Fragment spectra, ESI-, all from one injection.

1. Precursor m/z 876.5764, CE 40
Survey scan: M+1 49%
78.9574  32
170.0973  13 "C12H12N-"
281.2252  21 "C14H34O3P-"
283.2638  67 "C18H35O2-"
325.2177  33 "C22H29O2-"
327.2347  30
367.1400  18
483.7273  14
816.5565  100 "C47H79NO8P- (C2H4O2 lost)"
Annotation: Likely formula C48H82NO8P ([M+HCOO]-, ion C49H83NO10P-). Confidence 0.95. Observed at 436 s.

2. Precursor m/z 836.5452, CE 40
59.0123  5
78.9574  41
96.9678  1
152.9948  9 "C3H6O5P-"
168.0420  4
183.8655  1
229.1970  3
283.2370  13
283.2652  11
327.2333  80 "C22H31O2-"
328.2374  3
329.2456  2
377.2446  5
419.2592  5 "C28H35O3-"
437.2685  2
448.3177  5
465.2411  2
466.3306  18 "C23H49NO6P-"
749.5106  11 "C43H74O8P- (C3H5NO2 lost)"
776.5614  100
836.5498  2 "precursor"
Annotation: Composition C46H79NO10P-; not identified further. Confidence 0.93. Observed at 450 s.

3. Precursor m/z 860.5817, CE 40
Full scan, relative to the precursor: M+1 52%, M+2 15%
78.9574  37
82.8934  3
82.9227  3
168.0416  7
223.9757  3
224.0695  9 "C7H15NO5P-"
280.8957  3
283.2421  25 "C21H31-"
327.2330  100 "C22H31O2-"
414.9637  4
472.3198  8 "C25H47NO5P-"
490.3306  22 "C25H49NO6P-"
775.1827  4
800.5608  88 "C47H79NO7P- (C2H4O2 lost)"
Annotation: [M+HCOO]- of PC O-40:8, C48H82NO7P. Confidence 0.97. Observed at 453 s.

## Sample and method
Organism: Mus musculus
MS platform: Thermo Q Exactive Plus Orbitrap
Preparation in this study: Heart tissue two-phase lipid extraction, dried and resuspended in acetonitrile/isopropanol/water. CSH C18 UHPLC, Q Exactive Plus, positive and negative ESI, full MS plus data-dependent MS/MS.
Treatment: sham surgery (control)
Genotype: Fgf21 floxed control (wild type)
Time: 2 weeks post-surgery
Method: negative ion mode, reversed phase C18
Material: heart
Title: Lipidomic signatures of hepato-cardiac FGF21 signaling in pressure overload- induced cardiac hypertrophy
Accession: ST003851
